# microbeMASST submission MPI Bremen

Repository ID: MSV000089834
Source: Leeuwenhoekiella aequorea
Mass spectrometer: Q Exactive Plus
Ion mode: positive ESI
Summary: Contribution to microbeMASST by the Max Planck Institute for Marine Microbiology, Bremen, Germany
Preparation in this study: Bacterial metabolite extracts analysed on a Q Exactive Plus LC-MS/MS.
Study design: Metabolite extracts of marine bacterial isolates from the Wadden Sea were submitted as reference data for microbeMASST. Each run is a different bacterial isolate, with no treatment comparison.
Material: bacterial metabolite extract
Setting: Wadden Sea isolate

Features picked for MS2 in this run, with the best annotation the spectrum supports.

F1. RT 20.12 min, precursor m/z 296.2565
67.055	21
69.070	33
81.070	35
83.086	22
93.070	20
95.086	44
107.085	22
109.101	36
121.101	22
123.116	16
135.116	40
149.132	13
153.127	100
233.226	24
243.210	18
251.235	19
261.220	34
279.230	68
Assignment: Composition C18H34NO2+; not identified further. Estimated probability 1.00.
Fragment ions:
67.055 = C5H7+
69.070 = C5H9+
81.070 = C6H9+
83.086 = C6H11+
93.070 = C7H9+
95.086 = C7H11+
107.085 = C8H11+
109.101 = C8H13+
121.101 = C9H13+
123.116 = C9H15+
135.116 = C10H15+
149.132 = C11H17+
153.127 = C10H17O+
233.226 = C17H29+ (CH5NO2 lost)
243.210 = C18H27+ (2 H2O + NH3 lost)
261.220 = C18H29O+ (H2O + NH3 lost)
279.230 = C18H31O2+ (NH3 lost)

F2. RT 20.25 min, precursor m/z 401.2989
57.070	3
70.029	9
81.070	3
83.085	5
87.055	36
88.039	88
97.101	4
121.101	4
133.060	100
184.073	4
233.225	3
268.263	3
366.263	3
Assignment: Ion C21H41N2O5+, likely [M+H]+ of C21H40N2O5; structure open. Class: Carboxylic acids and derivatives. Estimated probability 1.00.
Fragment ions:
70.029 = C3H4NO+
83.085 = C6H11+
87.055 = C3H7N2O+
88.039 = C3H6NO2+
133.060 = C4H9N2O3+
Ranked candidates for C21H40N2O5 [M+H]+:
CCCCCCCCCCCCCCC(O)CC(=O)NC(CC(N)=O)C(=O)O (in silico), p=0.19
other, p=0.81

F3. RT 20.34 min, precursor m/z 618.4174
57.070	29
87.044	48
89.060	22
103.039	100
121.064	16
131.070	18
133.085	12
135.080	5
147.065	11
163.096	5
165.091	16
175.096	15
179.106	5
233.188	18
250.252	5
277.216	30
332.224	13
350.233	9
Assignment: Ion C32H60NO10+, likely [M+NH4]+ of C32H56O10; structure open. Estimated probability 0.95.
Fragment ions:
57.070 = C4H9+
87.044 = C4H7O2+
89.060 = C4H9O2+
103.039 = C4H7O3+
121.064 = C8H9O+
131.070 = C6H11O3+
133.085 = C6H13O3+
135.080 = C9H11O+
147.065 = C6H11O4+
163.096 = C7H15O4+
165.091 = C10H13O2+
175.096 = C8H15O4+
179.106 = C11H15O2+
250.252 = C17H32N+
277.216 = C18H29O2+
Ranked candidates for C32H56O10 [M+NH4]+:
CCOC(=O)COCCOCCOCCOCCOCCOCCOCCOc1ccc(C(C)(C)CC(C)(C)C)cc1 (in silico), p=0.08
COC(=O)CCOCCOCCOCCOCCOCCOCCOCCOc1ccc(C(C)(C)CC(C)(C)C)cc1 (in silico), p=0.04
other, p=0.88

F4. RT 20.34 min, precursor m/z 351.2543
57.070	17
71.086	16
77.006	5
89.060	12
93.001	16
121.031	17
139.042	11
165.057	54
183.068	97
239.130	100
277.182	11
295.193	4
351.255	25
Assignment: Formula only (level 4): ion C18H39O4S+; adduct uncertain.
Fragment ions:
57.070 = C4H9+
71.086 = C5H11+
77.006 = C2H5OS+
93.001 = C2H5O2S+
121.031 = C4H9O2S+
139.042 = C4H11O3S+
165.057 = C6H13O3S+
183.068 = C6H15O4S+
239.130 = C10H23O4S+
277.182 = C14H29O3S+ (C4H10O lost)
295.193 = C14H31O4S+ (C4H8 lost)
351.255 = C18H39O4S+ (precursor)

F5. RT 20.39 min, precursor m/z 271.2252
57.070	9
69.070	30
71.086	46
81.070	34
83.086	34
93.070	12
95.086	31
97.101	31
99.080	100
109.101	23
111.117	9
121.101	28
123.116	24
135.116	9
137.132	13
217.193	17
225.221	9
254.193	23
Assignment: Composition C16H31O3+; not identified further. Estimated probability 1.00.
Fragment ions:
57.070 = C4H9+
69.070 = C5H9+
71.086 = C5H11+
81.070 = C6H9+
83.086 = C6H11+
93.070 = C7H9+
95.086 = C7H11+
97.101 = C7H13+
99.080 = C6H11O+
109.101 = C8H13+
111.117 = C8H15+
121.101 = C9H13+
123.116 = C9H15+
135.116 = C10H15+
137.132 = C10H17+
225.221 = C15H29O+ (CH2O2 lost)

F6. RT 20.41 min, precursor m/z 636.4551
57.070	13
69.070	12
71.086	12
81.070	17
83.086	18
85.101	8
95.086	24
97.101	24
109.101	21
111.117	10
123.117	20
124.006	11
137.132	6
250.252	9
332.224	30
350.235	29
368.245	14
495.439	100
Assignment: [M+H]+ of PE 28:0, C33H66NO8P (rule-based lipid annotation).
Fragment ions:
57.070 = C4H9+
69.070 = C5H9+
71.086 = C5H11+
81.070 = C6H9+
83.086 = C6H11+
85.101 = C6H13+
95.086 = C7H11+
97.101 = C7H13+
109.101 = C8H13+
111.117 = C8H15+
123.117 = C9H15+
137.132 = C10H17+
250.252 = C17H32N+
495.439 = C31H59O4+

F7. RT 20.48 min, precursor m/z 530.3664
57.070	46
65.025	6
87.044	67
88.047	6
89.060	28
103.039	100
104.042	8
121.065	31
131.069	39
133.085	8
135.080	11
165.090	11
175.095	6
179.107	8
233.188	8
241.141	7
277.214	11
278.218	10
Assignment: Composition C28H52NO8+; not identified further. Estimated probability 0.96.
Fragment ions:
57.070 = C4H9+
87.044 = C4H7O2+
103.039 = C4H7O3+
121.065 = C8H9O+
131.069 = C6H11O3+
135.080 = C9H11O+
165.090 = C10H13O2+
179.107 = C11H15O2+

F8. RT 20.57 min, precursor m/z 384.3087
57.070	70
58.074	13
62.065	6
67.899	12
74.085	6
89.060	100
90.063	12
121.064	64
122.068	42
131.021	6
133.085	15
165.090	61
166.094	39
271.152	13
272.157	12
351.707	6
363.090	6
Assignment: Ion C22H42NO4+, likely [M+NH4]+ of C22H38O4; structure open. Estimated probability 0.91.
Fragment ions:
57.070 = C4H9+
121.064 = C8H9O+
165.090 = C10H13O2+

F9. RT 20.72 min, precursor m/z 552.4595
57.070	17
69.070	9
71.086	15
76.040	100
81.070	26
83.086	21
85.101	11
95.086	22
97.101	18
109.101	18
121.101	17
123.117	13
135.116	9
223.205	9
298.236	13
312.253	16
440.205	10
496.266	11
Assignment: Composition C33H62NO5+; not identified further. Estimated probability 0.97.
Fragment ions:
57.070 = C4H9+
69.070 = C5H9+
71.086 = C5H11+
76.040 = C2H6NO2+
81.070 = C6H9+
83.086 = C6H11+
85.101 = C6H13+
95.086 = C7H11+
97.101 = C7H13+
109.101 = C8H13+
121.101 = C9H13+
123.117 = C9H15+
135.116 = C10H15+
223.205 = C15H27O+
298.236 = C17H32NO3+
312.253 = C18H34NO3+

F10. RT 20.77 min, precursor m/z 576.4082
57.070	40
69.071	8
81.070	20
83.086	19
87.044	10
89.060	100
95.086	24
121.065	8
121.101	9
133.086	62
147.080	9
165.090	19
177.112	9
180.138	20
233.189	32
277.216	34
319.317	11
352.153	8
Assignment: Composition C30H58NO9+; not identified further. Estimated probability 0.99.
Fragment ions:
57.070 = C4H9+
69.071 = C5H9+
81.070 = C6H9+
83.086 = C6H11+
87.044 = C4H7O2+
89.060 = C4H9O2+
95.086 = C7H11+
121.065 = C8H9O+
121.101 = C9H13+
133.086 = C6H13O3+
147.080 = C10H11O+
165.090 = C10H13O2+
177.112 = C8H17O4+
180.138 = C11H18NO+
233.189 = C16H25O+
277.216 = C18H29O2+

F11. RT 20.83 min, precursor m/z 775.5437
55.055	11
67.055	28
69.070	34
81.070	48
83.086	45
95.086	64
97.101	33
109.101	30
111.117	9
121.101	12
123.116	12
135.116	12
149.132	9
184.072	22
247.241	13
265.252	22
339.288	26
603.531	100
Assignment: Ion C42H80O10P+, likely [M+H]+ of C42H79O10P; structure open. Estimated probability 0.95.
Fragment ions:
55.055 = C4H7+
67.055 = C5H7+
69.070 = C5H9+
81.070 = C6H9+
83.086 = C6H11+
95.086 = C7H11+
97.101 = C7H13+
109.101 = C8H13+
111.117 = C8H15+
121.101 = C9H13+
123.116 = C9H15+
135.116 = C10H15+
149.132 = C11H17+
184.072 = C9H12O4+•
247.241 = C18H31+
265.252 = C18H33O+
339.288 = C21H39O3+
603.531 = C39H71O4+

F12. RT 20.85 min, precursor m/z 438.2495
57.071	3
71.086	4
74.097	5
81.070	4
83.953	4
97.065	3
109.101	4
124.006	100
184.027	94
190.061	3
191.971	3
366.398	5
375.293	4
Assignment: Ion C20H40NO7S+, likely [M+H]+ of C20H39NO7S; structure open. Class: Carboxylic acids and derivatives. Estimated probability 0.95.
Fragment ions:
71.086 = C5H11+
74.097 = C4H12N+
109.101 = C8H13+
124.006 = C2H6NO3S+
184.027 = C4H10NO5S+
